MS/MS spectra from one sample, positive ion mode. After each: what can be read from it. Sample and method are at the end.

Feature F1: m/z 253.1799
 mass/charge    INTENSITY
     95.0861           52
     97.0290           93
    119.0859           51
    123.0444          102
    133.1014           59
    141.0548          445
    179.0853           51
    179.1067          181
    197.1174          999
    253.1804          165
The ion is C15H25O3+. May be an in-source fragment. It comes off at 9.9 min.
Peaks: 95.0861 C7H11+ (loss of C8H14O3) | 97.0290 C5H5O2+ (loss of C10H20O) | 119.0859 C9H11+ (loss of C6H14O3) | 123.0444 C7H7O2+ (loss of C8H18O) | 141.0548 C7H9O3+ (loss of C8H16) | 179.1067 C11H15O2+ (loss of C4H10O) | 197.1174 C11H17O3+ (loss of C4H8) | 253.1804 C15H25O3+ precursor

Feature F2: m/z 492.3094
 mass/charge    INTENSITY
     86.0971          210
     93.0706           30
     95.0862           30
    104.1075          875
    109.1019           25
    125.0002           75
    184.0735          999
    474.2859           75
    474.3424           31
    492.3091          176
Level 3: LPC 16:2 | C24H46NO7P | [M+H]+. It comes off at 9.5 min.
Peaks: 86.0971 C5H12N+ | 104.1075 C5H14NO+ | 125.0002 C2H6O4P+ | 184.0735 C5H15NO4P+ | 492.3091 C24H47NO7P+ precursor

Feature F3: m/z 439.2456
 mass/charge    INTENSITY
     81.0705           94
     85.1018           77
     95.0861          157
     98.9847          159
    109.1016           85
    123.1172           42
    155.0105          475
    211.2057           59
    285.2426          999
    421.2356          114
The ion is C20H40O8P+. Class: Glycerophospholipids. It comes off at 9.8 min.
Peaks: 81.0705 C6H9+ | 85.1018 C6H13+ | 95.0861 C7H11+ | 98.9847 H4O4P+ | 109.1016 C8H13+ | 123.1172 C9H15+ | 155.0105 C3H8O5P+ | 211.2057 C14H27O+ | 285.2426 C17H33O3+ (loss of C3H7O5P) | 421.2356 C20H38O7P+ (loss of H2O)

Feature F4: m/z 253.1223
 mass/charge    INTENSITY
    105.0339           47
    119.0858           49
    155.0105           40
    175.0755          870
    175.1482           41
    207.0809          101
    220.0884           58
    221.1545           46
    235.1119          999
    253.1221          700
C17H17O2+; most likely C17H16O2 as [M+H]+. No structure assigned. It comes off at 9.8 min.
Peaks: 105.0339 C7H5O+ (loss of C10H12O) | 119.0858 C9H11+ (loss of C8H6O2) | 175.0755 C11H11O2+ (loss of C6H6) | 207.0809 C15H11O+ (loss of C2H6O) | 235.1119 C17H15O+ (loss of H2O) | 253.1221 C17H17O2+ precursor

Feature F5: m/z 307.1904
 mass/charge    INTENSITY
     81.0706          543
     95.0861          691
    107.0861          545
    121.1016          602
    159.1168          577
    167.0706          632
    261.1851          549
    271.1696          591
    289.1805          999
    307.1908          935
Level 3: related to the [M+H]+ ion of parthenolide, C=C1C(=O)OC2C1CCC(C)=CCCC1(C)OC21, with +C3H6O (+58.0419 Da). Formula C18H26O4, [M+H]+. The scaffold is a hypothesis. It comes off at 9.6 min.
Peaks: 81.0706 C6H9+ | 95.0861 C7H11+ | 107.0861 C8H11+ | 121.1016 C9H13+ (loss of C9H14O4) | 159.1168 C12H15+ (loss of C6H12O4) | 261.1851 C17H25O2+ (loss of CH2O2) | 271.1696 C18H23O2+ (loss of 2 H2O) | 289.1805 C18H25O3+ (loss of H2O) | 307.1908 C18H27O4+ precursor

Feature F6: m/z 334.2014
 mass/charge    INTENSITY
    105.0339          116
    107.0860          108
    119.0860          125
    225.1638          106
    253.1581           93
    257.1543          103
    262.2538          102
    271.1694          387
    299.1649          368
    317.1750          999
C19H28NO4+; most likely C19H24O4 as [M+NH4]+. No structure assigned. It comes off at 9.5 min.
Peaks: 105.0339 C7H5O+ | 107.0860 C8H11+ | 119.0860 C9H11+ | 225.1638 C17H21+ (loss of C2H7NO4) | 257.1543 C17H21O2+ (loss of C2H7NO2) | 271.1694 C18H23O2+ (loss of CH5NO2) | 299.1649 C19H23O3+ (loss of H2O + NH3) | 317.1750 C19H25O4+ (loss of NH3)

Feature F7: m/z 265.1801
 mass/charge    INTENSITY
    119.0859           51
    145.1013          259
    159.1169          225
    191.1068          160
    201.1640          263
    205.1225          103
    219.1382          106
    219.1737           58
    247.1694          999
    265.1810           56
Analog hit: parthenolide | C=C1C(=O)OC2C1CCC(C)=CCCC1(C)OC21 | [M+H]+ | delta +16.0313 | +CH4. That gives C16H24O3 ([M+H]+). The scaffold is a hypothesis. It comes off at 9.5 min.
Peaks: 119.0859 C9H11+ (loss of C7H14O3) | 159.1169 C12H15+ (loss of C4H10O3) | 191.1068 C12H15O2+ (loss of C4H10O) | 201.1640 C15H21+ (loss of CH2O2 + H2O) | 205.1225 C13H17O2+ (loss of C3H8O) | 219.1382 C14H19O2+ (loss of C2H6O) | 247.1694 C16H23O2+ (loss of H2O) | 265.1810 C16H25O3+ precursor

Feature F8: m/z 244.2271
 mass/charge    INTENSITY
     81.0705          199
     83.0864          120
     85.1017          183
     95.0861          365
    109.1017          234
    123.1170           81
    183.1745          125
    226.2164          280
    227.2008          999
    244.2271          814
The ion is C14H30NO2+. Class: Organonitrogen compounds. It comes off at 9.8 min.
Peaks: 81.0705 C6H9+ (loss of C8H21NO2) | 83.0864 C6H11+ (loss of C8H19NO2) | 85.1017 C6H13+ (loss of C8H17NO2) | 95.0861 C7H11+ (loss of C7H19NO2) | 109.1017 C8H13+ (loss of C6H17NO2) | 123.1170 C9H15+ (loss of C5H15NO2) | 183.1745 C12H23O+ (loss of C2H7NO) | 227.2008 C14H27O2+ (loss of NH3) | 244.2271 C14H30NO2+ precursor

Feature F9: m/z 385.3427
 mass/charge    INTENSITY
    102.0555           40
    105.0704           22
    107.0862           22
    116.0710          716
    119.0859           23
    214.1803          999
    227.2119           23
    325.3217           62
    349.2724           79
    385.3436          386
C22H45N2O3+; most likely C22H44N2O3 as [M+H]+. No structure assigned. Class: Organonitrogen compounds. It comes off at 9.5 min.
Peaks: 102.0555 C4H8NO2+ | 116.0710 C5H10NO2+ | 214.1803 C12H24NO2+ (loss of C10H21NO) | 325.3217 C20H41N2O+ (loss of C2H4O2) | 385.3436 C22H45N2O3+ precursor

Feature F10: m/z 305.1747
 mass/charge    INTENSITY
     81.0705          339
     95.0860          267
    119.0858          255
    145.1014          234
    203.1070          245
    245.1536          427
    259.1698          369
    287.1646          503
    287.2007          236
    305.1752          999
The ion is C18H25O4+. It comes off at 9.5 min.
Peaks: 81.0705 C6H9+ | 95.0860 C7H11+ | 119.0858 C9H11+ (loss of C9H14O4) | 203.1070 C13H15O2+ (loss of C5H10O2) | 259.1698 C17H23O2+ (loss of CH2O2) | 287.1646 C18H23O3+ (loss of H2O) | 305.1752 C18H25O4+ precursor

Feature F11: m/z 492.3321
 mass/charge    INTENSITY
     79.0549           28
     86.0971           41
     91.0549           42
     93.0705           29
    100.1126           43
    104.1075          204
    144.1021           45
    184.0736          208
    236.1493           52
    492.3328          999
[M+H]+ of LDGTS 18:5, C28H45NO6 (rule-based lipid annotation). It comes off at 9.6 min.
Peaks: 79.0549 C6H7+ | 91.0549 C7H7+ | 93.0705 C7H9+ | 100.1126 C6H14N+ | 144.1021 C7H14NO2+ | 236.1493 C10H22NO5+ | 492.3328 C28H46NO6+ precursor

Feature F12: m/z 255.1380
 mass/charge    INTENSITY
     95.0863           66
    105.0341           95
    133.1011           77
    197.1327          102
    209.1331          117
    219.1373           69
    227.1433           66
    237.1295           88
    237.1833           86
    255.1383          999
The ion is C17H19O2+. It comes off at 9.9 min.
Peaks: 95.0863 C7H11+ (loss of C10H8O2) | 105.0341 C7H5O+ (loss of C10H14O) | 197.1327 C15H17+ (loss of C2H2O2) | 209.1331 C16H17+ (loss of CH2O2) | 227.1433 C16H19O+ (loss of CO) | 255.1383 C17H19O2+ precursor

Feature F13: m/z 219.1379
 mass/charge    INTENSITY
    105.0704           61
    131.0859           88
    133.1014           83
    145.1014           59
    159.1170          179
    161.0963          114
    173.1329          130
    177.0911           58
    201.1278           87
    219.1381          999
The ion is C14H19O2+. It comes off at 9.5 min.
Peaks: 105.0704 C8H9+ (loss of C6H10O2) | 131.0859 C10H11+ (loss of C4H8O2) | 159.1170 C12H15+ (loss of C2H4O2) | 161.0963 C11H13O+ (loss of C3H6O) | 173.1329 C13H17+ (loss of CH2O2) | 177.0911 C11H13O2+ (loss of C3H6) | 201.1278 C14H17O+ (loss of H2O) | 219.1381 C14H19O2+ precursor

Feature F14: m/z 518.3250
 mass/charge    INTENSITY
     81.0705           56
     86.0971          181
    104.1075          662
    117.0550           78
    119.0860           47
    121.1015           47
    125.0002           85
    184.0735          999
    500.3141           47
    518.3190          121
[M+H]+ of LPC 18:3, C26H48NO7P (rule-based lipid annotation). The chain is known only by its carbons and double bonds. It comes off at 9.8 min.
Peaks: 81.0705 C6H9+ | 86.0971 C5H12N+ | 104.1075 C5H14NO+ | 117.0550 C5H9O3+ | 119.0860 C9H11+ | 121.1015 C9H13+ | 125.0002 C2H6O4P+ | 184.0735 C5H15NO4P+ | 500.3141 C26H47NO6P+ (loss of H2O)

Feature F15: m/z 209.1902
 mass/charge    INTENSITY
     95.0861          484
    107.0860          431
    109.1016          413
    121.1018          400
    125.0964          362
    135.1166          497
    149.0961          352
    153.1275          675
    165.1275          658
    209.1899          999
The ion is C14H25O+. It comes off at 9.4 min.
Peaks: 95.0861 C7H11+ (loss of C7H14O) | 107.0860 C8H11+ (loss of C6H14O) | 109.1016 C8H13+ (loss of C6H12O) | 121.1018 C9H13+ (loss of C5H12O) | 125.0964 C8H13O+ (loss of C6H12) | 135.1166 C10H15+ (loss of C4H10O) | 153.1275 C10H17O+ (loss of C4H8) | 165.1275 C11H17O+ (loss of C3H8) | 209.1899 C14H25O+ precursor

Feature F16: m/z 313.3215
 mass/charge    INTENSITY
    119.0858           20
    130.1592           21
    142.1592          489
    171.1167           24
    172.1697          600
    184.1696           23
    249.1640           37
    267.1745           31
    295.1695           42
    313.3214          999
C19H41N2O+; most likely C19H40N2O as [M+H]+. No structure assigned. Class: Carboxylic acids and derivatives. It comes off at 9.5 min.
Peaks: 142.1592 C9H20N+ (loss of C10H21NO) | 172.1697 C10H22NO+ (loss of C9H19N) | 313.3214 C19H41N2O+ precursor

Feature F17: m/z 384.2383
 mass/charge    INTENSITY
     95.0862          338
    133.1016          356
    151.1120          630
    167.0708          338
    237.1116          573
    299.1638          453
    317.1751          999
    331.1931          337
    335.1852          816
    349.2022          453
C20H34NO6+; most likely C20H30O6 as [M+NH4]+. No structure assigned. It comes off at 9.7 min.
Peaks: 95.0862 C7H11+ | 151.1120 C10H15O+ | 167.0708 C9H11O3+ | 317.1751 C19H25O4+ (loss of CH9NO2) | 349.2022 C20H29O5+ (loss of H2O + NH3)

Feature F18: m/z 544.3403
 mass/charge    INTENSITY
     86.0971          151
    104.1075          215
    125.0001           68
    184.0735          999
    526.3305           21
lysophosphatidylcholine; LPC 20:4; C28H50NO7P; [M+H]+. It comes off at 10.0 min.
Peaks: 86.0971 C5H12N+ | 104.1075 C5H14NO+ | 125.0001 C2H6O4P+ | 184.0735 C5H15NO4P+

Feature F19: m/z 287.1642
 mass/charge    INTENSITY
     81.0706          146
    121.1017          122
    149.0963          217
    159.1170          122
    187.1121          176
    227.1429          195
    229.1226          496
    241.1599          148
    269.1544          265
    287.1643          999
The ion is C18H23O3+. It comes off at 9.5 min.
Peaks: 81.0706 C6H9+ | 121.1017 C9H13+ (loss of C9H10O3) | 149.0963 C10H13O+ (loss of C8H10O2) | 159.1170 C12H15+ (loss of C6H8O3) | 187.1121 C13H15O+ (loss of C5H8O2) | 229.1226 C15H17O2+ (loss of C3H6O) | 241.1599 C17H21O+ (loss of CH2O2) | 269.1544 C18H21O2+ (loss of H2O) | 287.1643 C18H23O3+ precursor

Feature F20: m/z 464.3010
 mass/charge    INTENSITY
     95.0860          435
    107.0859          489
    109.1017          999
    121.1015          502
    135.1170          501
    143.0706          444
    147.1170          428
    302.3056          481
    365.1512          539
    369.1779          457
The ion is C26H42NO6+. It comes off at 9.5 min.
Peaks: 95.0860 C7H11+ | 107.0859 C8H11+ | 109.1017 C8H13+ | 121.1015 C9H13+ | 135.1170 C10H15+ | 143.0706 C7H11O3+ | 147.1170 C11H15+

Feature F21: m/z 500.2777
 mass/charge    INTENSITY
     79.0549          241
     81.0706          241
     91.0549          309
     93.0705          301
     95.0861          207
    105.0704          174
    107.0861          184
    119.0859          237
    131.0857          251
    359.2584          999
Level 3: LPE 20:5 | C25H42NO7P | [M+H]+. It comes off at 9.7 min.
Peaks: 79.0549 C6H7+ | 81.0706 C6H9+ | 91.0549 C7H7+ | 93.0705 C7H9+ | 95.0861 C7H11+ | 105.0704 C8H9+ | 107.0861 C8H11+ | 119.0859 C9H11+ | 131.0857 C10H11+ | 359.2584 C23H35O3+ (loss of C2H8NO4P)

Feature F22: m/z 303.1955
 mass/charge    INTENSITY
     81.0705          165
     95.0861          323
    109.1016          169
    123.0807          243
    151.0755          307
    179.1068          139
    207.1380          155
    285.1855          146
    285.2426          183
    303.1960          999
The ion is C19H27O3+. It comes off at 9.6 min.
Peaks: 81.0705 C6H9+ | 95.0861 C7H11+ | 109.1016 C8H13+ (loss of C11H14O3) | 123.0807 C8H11O+ (loss of C11H16O2) | 151.0755 C9H11O2+ (loss of C10H16O) | 179.1068 C11H15O2+ (loss of C8H12O) | 207.1380 C13H19O2+ (loss of C6H8O) | 285.1855 C19H25O2+ (loss of H2O) | 303.1960 C19H27O3+ precursor

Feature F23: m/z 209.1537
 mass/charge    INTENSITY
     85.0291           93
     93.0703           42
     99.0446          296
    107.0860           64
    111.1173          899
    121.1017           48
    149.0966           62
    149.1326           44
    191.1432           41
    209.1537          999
The ion is C13H21O2+. It comes off at 9.8 min.
Peaks: 85.0291 C4H5O2+ (loss of C9H16) | 93.0703 C7H9+ (loss of C6H12O2) | 99.0446 C5H7O2+ (loss of C8H14) | 107.0860 C8H11+ (loss of C5H10O2) | 111.1173 C8H15+ (loss of C5H6O2) | 121.1017 C9H13+ (loss of C4H8O2) | 149.0966 C10H13O+ (loss of C3H8O) | 149.1326 C11H17+ (loss of C2H4O2) | 191.1432 C13H19O+ (loss of H2O) | 209.1537 C13H21O2+ precursor

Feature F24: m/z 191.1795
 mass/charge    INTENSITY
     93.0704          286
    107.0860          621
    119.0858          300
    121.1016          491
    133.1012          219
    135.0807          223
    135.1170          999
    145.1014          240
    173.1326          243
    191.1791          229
The ion is C14H23+. It comes off at 9.6 min.
Peaks: 93.0704 C7H9+ (loss of C7H14) | 107.0860 C8H11+ (loss of C6H12) | 119.0858 C9H11+ (loss of C5H12) | 121.1016 C9H13+ (loss of C5H10) | 135.1170 C10H15+ (loss of C4H8) | 191.1791 C14H23+ precursor

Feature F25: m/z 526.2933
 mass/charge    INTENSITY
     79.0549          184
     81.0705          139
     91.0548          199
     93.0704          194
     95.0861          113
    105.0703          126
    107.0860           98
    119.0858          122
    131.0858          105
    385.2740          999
Lipid: LPE 22:6 (C27H44NO7P, [M+H]+). Double-bond position and branching are not determined. It comes off at 9.9 min.
Peaks: 79.0549 C6H7+ | 81.0705 C6H9+ | 91.0548 C7H7+ | 93.0704 C7H9+ | 95.0861 C7H11+ | 105.0703 C8H9+ | 107.0860 C8H11+ | 119.0858 C9H11+ | 131.0858 C10H11+

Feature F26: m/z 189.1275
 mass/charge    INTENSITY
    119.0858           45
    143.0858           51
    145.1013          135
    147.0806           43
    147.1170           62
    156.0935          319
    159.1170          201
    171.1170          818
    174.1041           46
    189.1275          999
The ion is C13H17O+. It comes off at 9.8 min.
Peaks: 119.0858 C9H11+ (loss of C4H6O) | 143.0858 C11H11+ (loss of C2H6O) | 147.0806 C10H11O+ (loss of C3H6) | 147.1170 C11H15+ (loss of C2H2O) | 156.0935 C12H12+• | 159.1170 C12H15+ (loss of CH2O) | 171.1170 C13H15+ (loss of H2O) | 189.1275 C13H17O+ precursor

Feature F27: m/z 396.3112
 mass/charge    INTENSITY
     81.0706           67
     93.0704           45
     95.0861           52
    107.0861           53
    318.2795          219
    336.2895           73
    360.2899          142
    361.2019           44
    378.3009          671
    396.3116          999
The ion is C23H42NO4+. It comes off at 9.6 min.
Peaks: 81.0706 C6H9+ | 93.0704 C7H9+ | 95.0861 C7H11+ | 107.0861 C8H11+ | 318.2795 C21H36NO+ (loss of C2H6O3) | 360.2899 C23H38NO2+ (loss of 2 H2O) | 378.3009 C23H40NO3+ (loss of H2O) | 396.3116 C23H42NO4+ precursor

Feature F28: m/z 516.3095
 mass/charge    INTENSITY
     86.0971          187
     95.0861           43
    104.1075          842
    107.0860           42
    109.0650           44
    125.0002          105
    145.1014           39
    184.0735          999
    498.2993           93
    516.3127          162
Lipid: LPC 18:4 (C26H46NO7P, [M+H]+). Double-bond position and branching are not determined. It comes off at 9.6 min.
Peaks: 86.0971 C5H12N+ | 95.0861 C7H11+ | 104.1075 C5H14NO+ | 107.0860 C8H11+ | 109.0650 C7H9O+ | 125.0002 C2H6O4P+ | 184.0735 C5H15NO4P+ | 498.2993 C26H45NO6P+ (loss of H2O) | 516.3127 C26H47NO7P+ precursor

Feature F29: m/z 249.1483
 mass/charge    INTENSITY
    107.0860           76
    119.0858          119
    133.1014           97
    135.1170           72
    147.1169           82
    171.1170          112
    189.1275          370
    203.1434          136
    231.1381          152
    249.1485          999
The ion is C15H21O3+. It comes off at 9.8 min.
Peaks: 107.0860 C8H11+ (loss of C7H10O3) | 119.0858 C9H11+ (loss of C6H10O3) | 135.1170 C10H15+ (loss of C5H6O3) | 147.1169 C11H15+ (loss of C4H6O3) | 171.1170 C13H15+ (loss of C2H6O3) | 189.1275 C13H17O+ (loss of C2H4O2) | 203.1434 C14H19O+ (loss of CH2O2) | 231.1381 C15H19O2+ (loss of H2O) | 249.1485 C15H21O3+ precursor

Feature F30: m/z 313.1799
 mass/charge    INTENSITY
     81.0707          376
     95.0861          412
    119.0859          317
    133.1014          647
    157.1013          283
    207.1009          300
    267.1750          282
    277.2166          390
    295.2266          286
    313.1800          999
The ion is C20H25O3+. It comes off at 9.9 min.
Peaks: 81.0707 C6H9+ | 95.0861 C7H11+ | 119.0859 C9H11+ (loss of C11H14O3) | 157.1013 C12H13+ (loss of C8H12O3) | 267.1750 C19H23O+ (loss of CH2O2) | 313.1800 C20H25O3+ precursor

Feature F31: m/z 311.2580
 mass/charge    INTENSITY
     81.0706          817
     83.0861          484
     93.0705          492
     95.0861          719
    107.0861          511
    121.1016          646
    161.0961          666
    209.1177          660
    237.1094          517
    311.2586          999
The ion is C19H35O3+. May be an in-source fragment. It comes off at 10.0 min.
Peaks: 81.0706 C6H9+ | 83.0861 C6H11+ | 93.0705 C7H9+ | 95.0861 C7H11+ | 107.0861 C8H11+ | 121.1016 C9H13+ (loss of C10H22O3) | 161.0961 C11H13O+ (loss of C8H22O2) | 311.2586 C19H35O3+ precursor

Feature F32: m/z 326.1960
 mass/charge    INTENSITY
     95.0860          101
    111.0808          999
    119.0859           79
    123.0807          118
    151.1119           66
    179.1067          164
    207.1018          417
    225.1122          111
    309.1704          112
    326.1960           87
Best ion formula, uncertain: C17H28NO5+. It comes off at 9.8 min.
Peaks: 95.0860 C7H11+ | 111.0808 C7H11O+ | 119.0859 C9H11+ | 123.0807 C8H11O+ | 151.1119 C10H15O+ (loss of C7H13NO4) | 179.1067 C11H15O2+ (loss of C6H13NO3) | 207.1018 C12H15O3+ (loss of C5H13NO2) | 225.1122 C12H17O4+ (loss of C5H11NO) | 309.1704 C17H25O5+ (loss of NH3) | 326.1960 C17H28NO5+ precursor

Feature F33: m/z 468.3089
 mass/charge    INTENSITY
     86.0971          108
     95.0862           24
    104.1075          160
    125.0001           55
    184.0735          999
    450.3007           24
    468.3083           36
[M+H]+ of LPC 14:0, C22H46NO7P (rule-based lipid annotation). It comes off at 9.6 min.
Peaks: 86.0971 C5H12N+ | 104.1075 C5H14NO+ | 125.0001 C2H6O4P+ | 184.0735 C5H15NO4P+ | 468.3083 C22H47NO7P+ precursor

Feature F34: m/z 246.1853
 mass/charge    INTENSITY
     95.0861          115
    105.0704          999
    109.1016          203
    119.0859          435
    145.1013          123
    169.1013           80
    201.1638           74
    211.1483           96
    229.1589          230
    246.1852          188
The ion is C16H24NO+. It comes off at 9.7 min.
Peaks: 95.0861 C7H11+ (loss of C9H13NO) | 105.0704 C8H9+ (loss of C8H15NO) | 109.1016 C8H13+ (loss of C8H11NO) | 119.0859 C9H11+ (loss of C7H13NO) | 169.1013 C13H13+ (loss of C3H11NO) | 201.1638 C15H21+ (loss of CH3NO) | 211.1483 C16H19+ (loss of H2O + NH3) | 229.1589 C16H21O+ (loss of NH3) | 246.1852 C16H24NO+ precursor

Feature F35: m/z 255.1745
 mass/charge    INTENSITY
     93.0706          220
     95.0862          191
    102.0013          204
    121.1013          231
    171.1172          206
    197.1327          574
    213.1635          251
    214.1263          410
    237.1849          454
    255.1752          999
The ion is C18H23O+. It comes off at 9.5 min.
Peaks: 93.0706 C7H9+ (loss of C11H14O) | 95.0862 C7H11+ (loss of C11H12O) | 121.1013 C9H13+ (loss of C9H10O) | 171.1172 C13H15+ (loss of C5H8O) | 197.1327 C15H17+ (loss of C3H6O) | 255.1752 C18H23O+ precursor

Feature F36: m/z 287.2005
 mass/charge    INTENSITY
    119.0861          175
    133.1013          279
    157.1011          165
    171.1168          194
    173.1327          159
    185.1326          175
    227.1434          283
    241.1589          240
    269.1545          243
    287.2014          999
The ion is C19H27O2+. It comes off at 9.8 min.
Peaks: 119.0861 C9H11+ (loss of C10H16O2) | 157.1011 C12H13+ (loss of C7H14O2) | 171.1168 C13H15+ (loss of C6H12O2) | 173.1327 C13H17+ (loss of C6H10O2) | 185.1326 C14H17+ (loss of C5H10O2) | 227.1434 C16H19O+ (loss of C3H8O) | 241.1589 C17H21O+ (loss of C2H6O) | 287.2014 C19H27O2+ precursor

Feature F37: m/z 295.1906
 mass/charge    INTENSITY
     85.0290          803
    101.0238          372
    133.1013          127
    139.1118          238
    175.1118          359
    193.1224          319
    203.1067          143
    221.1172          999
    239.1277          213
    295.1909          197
C17H27O4+; most likely C17H26O4 as [M+H]+. No structure assigned. It comes off at 9.6 min.
Peaks: 85.0290 C4H5O2+ | 101.0238 C4H5O3+ (loss of C13H22O) | 139.1118 C9H15O+ (loss of C8H12O3) | 175.1118 C12H15O+ (loss of C5H12O3) | 193.1224 C12H17O2+ (loss of C5H10O2) | 221.1172 C13H17O3+ (loss of C4H10O) | 295.1909 C17H27O4+ precursor

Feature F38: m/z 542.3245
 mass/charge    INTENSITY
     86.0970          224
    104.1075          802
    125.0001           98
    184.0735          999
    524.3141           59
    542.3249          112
[M+H]+ of LPC 20:5, C28H48NO7P (rule-based lipid annotation). It comes off at 9.8 min.
Peaks: 86.0970 C5H12N+ | 104.1075 C5H14NO+ | 125.0001 C2H6O4P+ | 184.0735 C5H15NO4P+ | 524.3141 C28H47NO6P+ (loss of H2O) | 542.3249 C28H49NO7P+ precursor

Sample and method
Acquired on: Q Exactive
Preparation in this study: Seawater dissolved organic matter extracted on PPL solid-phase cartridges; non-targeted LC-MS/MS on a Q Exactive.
Run type: pooled QC
Dataset: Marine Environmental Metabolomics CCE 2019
